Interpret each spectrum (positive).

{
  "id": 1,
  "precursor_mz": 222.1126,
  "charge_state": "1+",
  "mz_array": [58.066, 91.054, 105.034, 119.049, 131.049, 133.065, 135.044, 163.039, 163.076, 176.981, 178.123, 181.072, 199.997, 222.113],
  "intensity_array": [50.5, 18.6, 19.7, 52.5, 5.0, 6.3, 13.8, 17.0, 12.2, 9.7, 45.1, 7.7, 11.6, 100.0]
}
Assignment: Composition C12H16NO3+; not identified further. Observed at 81 s.
Structure candidates for C12H16NO3 [M]+, most likely first: C[N+](C)(C)CC(=O)c1ccc(C(=O)O)cc1 (in silico) (0.10); C[N+](C)(C)C(C(=O)O)C(=O)c1ccccc1 (in silico) (0.10); other (0.80)
Fragment ions: 222.113: C12H16NO3+ precursor; 178.123: C11H16NO+ (loss of CO2); 163.076: C10H11O2+ (loss of C2H5NO); 163.039: C9H7O3+ (loss of C3H9N); 135.044: C8H7O2+ (loss of C4H9NO); 133.065: C9H9O+ (loss of C3H7NO2); 131.049: C9H7O+ (loss of C3H9NO2); 119.049: C8H7O+; 105.034: C7H5O+; 91.054: C7H7+; 58.066: C3H8N+

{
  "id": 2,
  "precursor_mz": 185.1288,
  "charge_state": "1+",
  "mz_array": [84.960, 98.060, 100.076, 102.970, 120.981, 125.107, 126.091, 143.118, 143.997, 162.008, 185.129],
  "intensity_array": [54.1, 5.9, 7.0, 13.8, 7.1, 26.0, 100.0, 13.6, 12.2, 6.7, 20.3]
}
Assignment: C9H17N2O2+; most likely C9H16N2O2 as [M+H]+. No structure assigned. Observed at 90 s.
Structure candidates for C9H16N2O2 [M+H]+, most likely first: N-[3-(2-oxopyrrolidin-1-yl)propyl]acetamide, CC(=O)NCCCN1CCCC1=O (0.49); other (0.51)
Fragment ions: 185.129: C9H17N2O2+ precursor; 143.118: C7H15N2O+ (loss of C2H2O); 126.091: C7H12NO+ (loss of C2H5NO); 125.107: C7H13N2+ (loss of C2H4O2); 100.076: C5H10NO+ (loss of C4H7NO); 98.060: C5H8NO+ (loss of C4H9NO)

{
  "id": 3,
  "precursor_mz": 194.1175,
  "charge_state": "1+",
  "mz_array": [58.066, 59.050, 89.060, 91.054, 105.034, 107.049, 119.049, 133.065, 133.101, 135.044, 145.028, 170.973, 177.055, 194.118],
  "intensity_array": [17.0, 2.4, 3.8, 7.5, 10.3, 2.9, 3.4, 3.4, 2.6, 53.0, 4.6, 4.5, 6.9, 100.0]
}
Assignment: Composition C11H16NO2+; not identified further. Observed at 101 s.
Fragment ions: 194.118: C11H16NO2+ precursor; 135.044: C8H7O2+ (loss of C3H9N); 133.101: C10H13+ (loss of CH3NO2); 133.065: C9H9O+ (loss of C2H7NO); 119.049: C8H7O+ (loss of C3H9NO); 107.049: C7H7O+ (loss of C4H9NO); 105.034: C7H5O+ (loss of C4H11NO); 91.054: C7H7+; 59.050: C3H7O+; 58.066: C3H8N+

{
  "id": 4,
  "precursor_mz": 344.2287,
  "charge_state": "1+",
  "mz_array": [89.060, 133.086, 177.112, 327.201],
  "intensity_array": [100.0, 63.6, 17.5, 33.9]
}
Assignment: heptaethylene glycol, OCCOCCOCCOCCOCCOCCOCCO; C14H30O8, [M+NH4]+. No standard was run. Likely class: Organooxygen compounds. Observed at 110 s.
Structure candidates for C14H30O8 [M+NH4]+, most likely first: heptaethylene glycol, OCCOCCOCCOCCOCCOCCOCCO (0.96); other (0.04)
Fragment ions: 327.201: C14H31O8+ (loss of NH3); 177.112: C8H17O4+ (piece *CCOCCOCCOCCO); 133.086: C6H13O3+ (piece *CCOCCOCCO); 89.060: C4H9O2+ (piece *CCOCCO)

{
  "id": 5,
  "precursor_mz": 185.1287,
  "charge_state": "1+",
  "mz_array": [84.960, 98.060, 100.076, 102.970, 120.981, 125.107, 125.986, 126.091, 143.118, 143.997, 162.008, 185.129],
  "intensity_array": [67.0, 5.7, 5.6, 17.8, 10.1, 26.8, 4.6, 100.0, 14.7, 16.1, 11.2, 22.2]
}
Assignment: C9H17N2O2+; most likely C9H16N2O2 as [M+H]+. No structure assigned. Observed at 122 s.
Structure candidates for C9H16N2O2 [M+H]+, most likely first: N-[3-(2-oxopyrrolidin-1-yl)propyl]acetamide, CC(=O)NCCCN1CCCC1=O (0.49); other (0.51)
Fragment ions: 185.129: C9H17N2O2+ precursor; 143.118: C7H15N2O+ (loss of C2H2O); 126.091: C7H12NO+ (loss of C2H5NO); 125.107: C7H13N2+ (loss of C2H4O2); 100.076: C5H10NO+ (loss of C4H7NO); 98.060: C5H8NO+ (loss of C4H9NO)

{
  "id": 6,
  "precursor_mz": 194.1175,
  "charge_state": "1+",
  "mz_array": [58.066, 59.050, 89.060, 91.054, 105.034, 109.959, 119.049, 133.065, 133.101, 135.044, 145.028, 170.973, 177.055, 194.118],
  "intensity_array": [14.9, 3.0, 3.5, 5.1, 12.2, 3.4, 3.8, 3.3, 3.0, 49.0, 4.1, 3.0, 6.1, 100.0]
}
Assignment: Composition C11H16NO2+; not identified further. Observed at 122 s.
Fragment ions: 194.118: C11H16NO2+ precursor; 135.044: C8H7O2+ (loss of C3H9N); 133.101: C10H13+ (loss of CH3NO2); 133.065: C9H9O+ (loss of C2H7NO); 119.049: C8H7O+ (loss of C3H9NO); 105.034: C7H5O+ (loss of C4H11NO); 91.054: C7H7+; 59.050: C3H7O+; 58.066: C3H8N+

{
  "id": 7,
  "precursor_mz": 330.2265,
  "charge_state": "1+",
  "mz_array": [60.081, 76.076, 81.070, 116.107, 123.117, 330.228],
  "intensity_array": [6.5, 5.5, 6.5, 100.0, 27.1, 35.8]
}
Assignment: C17H32NO5+; most likely C17H31NO5 as [M+H]+. No structure assigned. Likely class: Fatty Acyls. Observed at 126 s.
Structure candidates for C17H31NO5 [M+H]+, most likely first: COCCN1C(C)(C)CC(OC(=O)CCCC(=O)O)CC1(C)C (in silico) (0.09); COCCN1C(C)(C)CC(OC(=O)CCC(=O)OC)CC1(C)C (in silico) (0.06); other (0.85)
Fragment ions: 330.228: C17H32NO5+ precursor; 123.117: C9H15+; 116.107: C6H14NO+; 81.070: C6H9+; 76.076: C3H10NO+; 60.081: C3H10N+

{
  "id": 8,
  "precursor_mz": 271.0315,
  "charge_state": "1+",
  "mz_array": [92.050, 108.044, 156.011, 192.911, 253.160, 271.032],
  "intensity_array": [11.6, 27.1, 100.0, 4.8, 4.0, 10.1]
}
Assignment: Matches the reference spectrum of sulfamethizole. Formula C9H10N4O2S2, ion [M+H]+, structure Cc1nnc(NS(=O)(=O)c2ccc(N)cc2)s1. Compound class: Benzenoids / Benzene and substituted derivatives. Observed at 135 s.
Fragment ions: 271.032: C9H11N4O2S2+ precursor; 156.011: C6H6NO2S+ (piece *S(=O)(=O)c1ccc(N)cc1); 108.044: C6H6NO+; 92.050: C6H6N+ (piece *c1ccc(N)cc1)

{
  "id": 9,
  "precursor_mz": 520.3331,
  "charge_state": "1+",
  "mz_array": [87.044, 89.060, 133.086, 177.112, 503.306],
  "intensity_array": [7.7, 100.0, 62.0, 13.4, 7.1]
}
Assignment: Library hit: undecaethylene glycol; C22H46O12; [M+NH4]+; OCCOCCOCCOCCOCCOCCOCCOCCOCCOCCOCCO. Compound class: Organooxygen compounds. Observed at 137 s.
Fragment ions: 503.306: C22H47O12+ (loss of NH3); 177.112: C8H17O4+ (piece *CCOCCOCCOCCO); 133.086: C6H13O3+ (piece *CCOCCOCCO); 89.060: C4H9O2+ (piece *CCOCCO); 87.044: C4H7O2+

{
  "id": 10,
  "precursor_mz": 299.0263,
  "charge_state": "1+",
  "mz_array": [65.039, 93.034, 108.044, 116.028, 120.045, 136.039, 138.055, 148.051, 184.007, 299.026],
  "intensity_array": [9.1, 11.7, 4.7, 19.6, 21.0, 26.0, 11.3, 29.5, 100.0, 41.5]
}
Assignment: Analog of sulfamethizole (Cc1nnc(NS(=O)(=O)c2ccc(N)cc2)s1); mass difference +27.9949, +CO. That gives C10H10N4O3S2 ([M+H]+). The scaffold is a hypothesis. Observed at 138 s.
Fragment ions: 299.026: C10H11N4O3S2+ precursor; 184.007: C7H6NO3S+; 148.051: C7H6N3O+; 138.055: C7H8NO2+; 136.039: C7H6NO2+; 120.045: C7H6NO+; 116.028: C3H6N3S+; 108.044: C6H6NO+; 93.034: C6H5O+; 65.039: C5H5+

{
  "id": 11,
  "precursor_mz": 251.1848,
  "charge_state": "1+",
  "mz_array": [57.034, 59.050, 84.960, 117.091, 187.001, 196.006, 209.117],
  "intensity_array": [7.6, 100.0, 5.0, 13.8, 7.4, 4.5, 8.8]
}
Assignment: C12H27O5+; most likely C12H26O5 as [M+H]+. No structure assigned. Likely class: Organooxygen compounds. Observed at 139 s.
Structure candidates for C12H26O5 [M+H]+, most likely first: Tetrapropylene glycol, CC(O)COC(C)COC(C)COC(C)CO (0.54); CC(O)COCC(C)OC(C)COCC(C)O (0.07); 1-[2-[2-(2-hydroxypropoxy)propoxy]propoxy]propan-2-ol, CC(O)COCC(C)OCC(C)OCC(C)O (0.06); 3-[3-[3-(3-hydroxypropoxy)propoxy]propoxy]propan-1-ol, OCCCOCCCOCCCOCCCO (0.04); other (0.29)
Fragment ions: 117.091: C6H13O2+; 59.050: C3H7O+; 57.034: C3H5O+

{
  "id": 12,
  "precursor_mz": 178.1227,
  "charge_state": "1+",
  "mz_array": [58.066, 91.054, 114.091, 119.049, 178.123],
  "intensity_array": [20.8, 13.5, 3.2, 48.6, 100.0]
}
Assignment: Composition C11H16NO+; not identified further. Likely class: Benzene and substituted derivatives. Observed at 140 s.
Structure candidates for C11H16NO [M]+, most likely first: (3-formylphenyl)methyl-trimethylazanium, C[N+](C)(C)Cc1cccc(C=O)c1 (0.31); (2-formylphenyl)methyl-trimethylazanium, C[N+](C)(C)Cc1ccccc1C=O (0.27); trimethyl(phenacyl)azanium, C[N+](C)(C)CC(=O)c1ccccc1 (0.16); (4-formylphenyl)methyl-trimethylazanium, C[N+](C)(C)Cc1ccc(C=O)cc1 (0.04); other (0.22)
Fragment ions: 178.123: C11H16NO+ precursor; 119.049: C8H7O+ (loss of C3H9N); 114.091: C6H12NO+ (loss of C5H4); 91.054: C7H7+ (loss of C4H9NO); 58.066: C3H8N+

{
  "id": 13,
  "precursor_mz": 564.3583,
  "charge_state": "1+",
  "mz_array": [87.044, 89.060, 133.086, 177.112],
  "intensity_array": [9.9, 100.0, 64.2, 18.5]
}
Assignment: [M+NH4]+ of C24H50O13. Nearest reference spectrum dodecaethylene glycol, C(COCCOCCOCCOCCOCCOCCOCCOCCOCCOCCO)OCCO; the fit is partial, so an isomer is as likely. Belongs to Organic oxygen compounds / Organooxygen compounds. Observed at 143 s.
Fragment ions: 177.112: C8H17O4+; 133.086: C6H13O3+; 89.060: C4H9O2+; 87.044: C4H7O2+

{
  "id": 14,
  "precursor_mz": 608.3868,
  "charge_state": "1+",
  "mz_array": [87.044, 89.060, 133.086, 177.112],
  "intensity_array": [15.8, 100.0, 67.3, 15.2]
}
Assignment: HO-PEG13-OH, OCCOCCOCCOCCOCCOCCOCCOCCOCCOCCOCCOCCOCCO; C26H54O14, [M+NH4]+. No standard was run. Likely class: Organooxygen compounds. Observed at 147 s.
Structure candidates for C26H54O14 [M+NH4]+, most likely first: HO-PEG13-OH, OCCOCCOCCOCCOCCOCCOCCOCCOCCOCCOCCOCCOCCO (0.97); other (0.03)
Fragment ions: 177.112: C8H17O4+ (piece *CCOCCOCCOCCO); 133.086: C6H13O3+ (piece *CCOCCOCCO); 89.060: C4H9O2+ (piece *CCOCCO); 87.044: C4H7O2+

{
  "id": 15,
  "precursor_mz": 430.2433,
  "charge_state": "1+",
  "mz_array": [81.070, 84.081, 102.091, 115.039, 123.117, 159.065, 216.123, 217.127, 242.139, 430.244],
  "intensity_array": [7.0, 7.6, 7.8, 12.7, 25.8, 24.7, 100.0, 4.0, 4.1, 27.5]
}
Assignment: Composition C21H36NO8+; not identified further. Likely class: Carboxylic acids and derivatives. Observed at 154 s.
Fragment ions: 430.244: C21H36NO8+ precursor; 242.139: C12H20NO4+; 216.123: C10H18NO4+; 159.065: C7H11O4+; 123.117: C9H15+; 115.039: C5H7O3+; 102.091: C5H12NO+; 84.081: C5H10N+; 81.070: C6H9+

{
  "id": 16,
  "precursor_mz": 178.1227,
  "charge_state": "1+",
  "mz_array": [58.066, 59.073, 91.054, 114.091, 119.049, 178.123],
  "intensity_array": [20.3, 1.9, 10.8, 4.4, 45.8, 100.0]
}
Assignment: Composition C11H16NO+; not identified further. Likely class: Benzene and substituted derivatives. Observed at 168 s.
Fragment ions: 178.123: C11H16NO+ precursor; 119.049: C8H7O+ (loss of C3H9N); 114.091: C6H12NO+ (loss of C5H4); 91.054: C7H7+ (loss of C4H9NO); 58.066: C3H8N+

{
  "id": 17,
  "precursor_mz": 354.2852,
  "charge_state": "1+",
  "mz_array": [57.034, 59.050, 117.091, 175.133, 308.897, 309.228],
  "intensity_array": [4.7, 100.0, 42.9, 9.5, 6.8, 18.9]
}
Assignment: C17H40NO6+; most likely C17H36O6 as [M+NH4]+. No structure assigned. Likely class: Organooxygen compounds. Observed at 169 s.
Structure candidates for C17H36O6 [M+NH4]+, most likely first: CCOCC(C)OCC(C)OCC(C)OCC(C)OCC(C)O (0.46); CCOC(C)COC(C)COC(C)COC(C)COC(C)CO (0.29); other (0.25)
Fragment ions: 309.228: C15H33O6+ (loss of C2H7N); 175.133: C9H19O3+; 117.091: C6H13O2+; 59.050: C3H7O+; 57.034: C3H5O+

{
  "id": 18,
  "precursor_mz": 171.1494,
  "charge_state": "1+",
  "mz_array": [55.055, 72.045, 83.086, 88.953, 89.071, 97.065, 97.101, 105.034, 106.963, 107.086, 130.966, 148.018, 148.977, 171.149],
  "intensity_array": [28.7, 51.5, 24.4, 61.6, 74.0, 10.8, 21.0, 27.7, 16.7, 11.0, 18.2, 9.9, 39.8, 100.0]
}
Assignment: Composition C9H19N2O+; not identified further. Observed at 172 s.
Structure candidates for C9H18N2O [M+H]+, most likely first: 3-Cyclohexyl-1,1-dimethylurea, CN(C)C(=O)NC1CCCCC1 (0.36); other (0.64)
Fragment ions: 171.149: C9H19N2O+ precursor; 107.086: C8H11+ (loss of CH8N2O); 97.101: C7H13+ (loss of C2H6N2O); 97.065: C6H9O+ (loss of C3H10N2); 89.071: C3H9N2O+ (loss of C6H10); 83.086: C6H11+ (loss of C3H8N2O); 72.045: C3H6NO+ (loss of C6H13N); 55.055: C4H7+

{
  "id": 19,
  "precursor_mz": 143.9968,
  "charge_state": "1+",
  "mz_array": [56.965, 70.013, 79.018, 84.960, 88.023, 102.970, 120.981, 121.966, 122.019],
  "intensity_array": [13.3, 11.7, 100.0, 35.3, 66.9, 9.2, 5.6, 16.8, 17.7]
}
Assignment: Not annotated. Observed at 182 s.

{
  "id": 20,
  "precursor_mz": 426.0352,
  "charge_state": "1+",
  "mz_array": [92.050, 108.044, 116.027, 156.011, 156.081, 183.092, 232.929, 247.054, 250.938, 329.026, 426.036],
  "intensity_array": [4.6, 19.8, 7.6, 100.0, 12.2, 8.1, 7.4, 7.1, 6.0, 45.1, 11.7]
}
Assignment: C15H16N5O4S3+; most likely C15H15N5O4S3 as [M+H]+. No structure assigned. Likely class: Benzene and substituted derivatives. Observed at 193 s.
Structure candidates for C15H15N5O4S3 [M+H]+, most likely first: Cc1nnc(NS(=O)(=O)c2ccc(NS(=O)(=O)c3ccc(N)cc3)cc2)s1 (in silico) (0.22); other (0.78)
Fragment ions: 426.036: C15H16N5O4S3+ precursor; 329.026: C10H11N5O4S2+•; 247.054: C12H11N2O2S+; 156.081: C11H10N+; 156.011: C6H6NO2S+; 116.027: C3H6N3S+; 108.044: C6H6NO+; 92.050: C6H6N+

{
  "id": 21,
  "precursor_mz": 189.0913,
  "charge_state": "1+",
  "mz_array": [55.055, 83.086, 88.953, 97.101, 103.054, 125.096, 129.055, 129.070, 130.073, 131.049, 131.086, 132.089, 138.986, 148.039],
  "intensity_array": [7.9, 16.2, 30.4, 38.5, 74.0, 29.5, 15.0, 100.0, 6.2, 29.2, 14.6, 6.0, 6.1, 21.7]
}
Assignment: Composition C12H13O2+; not identified further. Observed at 196 s.
Fragment ions: 131.086: C10H11+ (loss of C2H2O2); 131.049: C9H7O+ (loss of C3H6O); 129.070: C10H9+ (loss of C2H4O2); 103.054: C8H7+ (loss of C4H6O2); 55.055: C4H7+

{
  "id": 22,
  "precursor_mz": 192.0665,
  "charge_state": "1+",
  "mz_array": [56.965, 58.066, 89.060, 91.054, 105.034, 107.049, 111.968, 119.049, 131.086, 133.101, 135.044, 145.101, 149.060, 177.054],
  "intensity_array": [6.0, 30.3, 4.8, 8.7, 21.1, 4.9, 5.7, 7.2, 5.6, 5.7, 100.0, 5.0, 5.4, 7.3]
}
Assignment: Composition C10H10NO3+; not identified further. Observed at 198 s.
Fragment ions: 149.060: C9H9O2+ (loss of HNCO); 135.044: C8H7O2+ (loss of C2H3NO); 119.049: C8H7O+ (loss of C2H3NO2); 107.049: C7H7O+ (loss of C3H3NO2); 105.034: C7H5O+ (loss of C3H5NO2); 91.054: C7H7+

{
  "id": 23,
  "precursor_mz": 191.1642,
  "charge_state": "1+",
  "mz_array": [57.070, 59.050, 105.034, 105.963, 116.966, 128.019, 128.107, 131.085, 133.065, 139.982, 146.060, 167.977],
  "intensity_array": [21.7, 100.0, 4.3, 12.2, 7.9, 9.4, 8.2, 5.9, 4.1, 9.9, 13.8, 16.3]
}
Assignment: C10H23O3+; most likely C10H22O3 as [M+H]+. No structure assigned. Likely class: Organooxygen compounds. Observed at 206 s.
Structure candidates for C10H22O3 [M+H]+, most likely first: 1-(1-butoxypropan-2-yloxy)propan-2-ol, CCCCOCC(C)OCC(C)O (0.21); 3-(3-butoxypropoxy)propan-1-ol, CCCCOCCCOCCCO (in silico) (0.05); 2-(2-butoxypropoxy)propan-1-ol, CCCCOC(C)COC(C)CO (0.04); other (0.70)
Fragment ions: 59.050: C3H7O+; 57.070: C4H9+

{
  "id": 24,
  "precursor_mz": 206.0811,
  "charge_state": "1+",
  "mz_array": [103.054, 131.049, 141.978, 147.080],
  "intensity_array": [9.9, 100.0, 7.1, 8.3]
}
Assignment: Composition C11H12NO3+; not identified further. Observed at 208 s.
Fragment ions: 147.080: C10H11O+ (loss of CHNO2); 131.049: C9H7O+ (loss of C2H5NO2); 103.054: C8H7+

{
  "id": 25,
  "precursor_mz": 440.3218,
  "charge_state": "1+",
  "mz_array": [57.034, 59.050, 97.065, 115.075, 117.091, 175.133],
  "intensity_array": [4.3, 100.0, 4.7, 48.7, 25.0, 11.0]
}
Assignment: C21H46NO8+; most likely C21H42O8 as [M+NH4]+. No structure assigned. Likely class: Organooxygen compounds. Observed at 219 s.
Structure candidates for C21H42O8 [M+NH4]+, most likely first: CC(O)COC(C)COC(C)COC(C)COC(C)COC(C)COCC1CO1 (in silico) (0.10); CC(=O)COC(C)COC(C)COC(C)COC(C)COC(C)COC(C)CO (in silico) (0.03); other (0.87)
Fragment ions: 175.133: C9H19O3+; 117.091: C6H13O2+; 115.075: C6H11O2+; 97.065: C6H9O+; 59.050: C3H7O+; 57.034: C3H5O+

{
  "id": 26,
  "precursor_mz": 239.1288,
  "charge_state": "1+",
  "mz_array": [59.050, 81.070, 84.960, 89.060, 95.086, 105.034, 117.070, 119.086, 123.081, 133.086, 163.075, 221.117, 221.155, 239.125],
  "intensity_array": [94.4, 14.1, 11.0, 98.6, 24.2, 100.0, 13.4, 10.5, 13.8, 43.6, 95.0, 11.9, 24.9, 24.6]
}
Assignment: C13H19O4+; most likely C13H18O4 as [M+H]+. No structure assigned. Likely class: Benzene and substituted derivatives. Observed at 226 s.
Fragment ions: 221.117: C13H17O3+ (loss of H2O); 163.075: C10H11O2+ (loss of C3H8O2); 133.086: C6H13O3+; 123.081: C8H11O+; 119.086: C9H11+; 117.070: C9H9+; 105.034: C7H5O+; 95.086: C7H11+; 89.060: C4H9O2+; 81.070: C6H9+; 59.050: C3H7O+

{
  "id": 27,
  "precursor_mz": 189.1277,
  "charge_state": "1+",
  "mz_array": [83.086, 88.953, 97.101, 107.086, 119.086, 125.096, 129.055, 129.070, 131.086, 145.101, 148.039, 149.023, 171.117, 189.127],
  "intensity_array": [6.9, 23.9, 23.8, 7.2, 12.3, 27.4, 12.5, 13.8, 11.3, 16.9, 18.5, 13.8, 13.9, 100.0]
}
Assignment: Composition C13H17O+; not identified further. Observed at 234 s.
Fragment ions: 189.127: C13H17O+ precursor; 171.117: C13H15+ (loss of H2O); 145.101: C11H13+ (loss of C2H4O); 131.086: C10H11+ (loss of C3H6O); 129.070: C10H9+ (loss of C3H8O); 125.096: C8H13O+ (loss of C5H4); 119.086: C9H11+ (loss of C4H6O); 107.086: C8H11+ (loss of C5H6O); 97.101: C7H13+ (loss of C6H4O); 83.086: C6H11+

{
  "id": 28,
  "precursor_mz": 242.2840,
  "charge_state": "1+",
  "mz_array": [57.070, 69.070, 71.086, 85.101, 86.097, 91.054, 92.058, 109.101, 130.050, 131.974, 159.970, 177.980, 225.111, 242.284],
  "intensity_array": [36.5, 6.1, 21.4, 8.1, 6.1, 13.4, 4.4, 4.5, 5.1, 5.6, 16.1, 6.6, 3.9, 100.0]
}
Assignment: Composition C16H36N+; not identified further. Likely class: Organonitrogen compounds. Observed at 235 s.
Fragment ions: 242.284: C16H36N+ precursor; 86.097: C5H12N+; 85.101: C6H13+; 71.086: C5H11+; 69.070: C5H9+; 57.070: C4H9+

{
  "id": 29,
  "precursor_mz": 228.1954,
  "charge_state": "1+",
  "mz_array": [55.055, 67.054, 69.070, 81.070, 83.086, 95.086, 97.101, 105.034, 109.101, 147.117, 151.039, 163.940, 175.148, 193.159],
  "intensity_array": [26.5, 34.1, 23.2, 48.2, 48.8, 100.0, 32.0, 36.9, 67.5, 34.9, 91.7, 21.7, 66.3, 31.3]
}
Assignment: Composition C13H26NO2+; not identified further. Likely class: Fatty Acyls. Observed at 241 s.
Fragment ions: 193.159: C13H21O+ (loss of H2O + NH3); 175.148: C13H19+ (loss of 2 H2O + NH3); 147.117: C11H15+ (loss of C2H11NO2); 109.101: C8H13+; 97.101: C7H13+; 95.086: C7H11+; 83.086: C6H11+; 81.070: C6H9+; 69.070: C5H9+; 67.054: C5H7+; 55.055: C4H7+

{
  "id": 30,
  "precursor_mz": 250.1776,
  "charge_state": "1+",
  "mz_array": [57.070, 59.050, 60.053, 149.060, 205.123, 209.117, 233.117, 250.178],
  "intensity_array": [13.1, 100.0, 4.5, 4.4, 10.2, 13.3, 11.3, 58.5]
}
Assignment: Composition C13H25NNaO2+; not identified further. This ion alone may not settle the call. Observed at 241 s.
Fragment ions: 250.178: C13H25NNaO2+ precursor; 59.050: C3H7O+; 57.070: C4H9+

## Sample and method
Mass spectrometer: Q Exactive
Method: C18 positive ESI, Q Exactive
Run type: blank
Title: Amerindians UrbanizationGradient
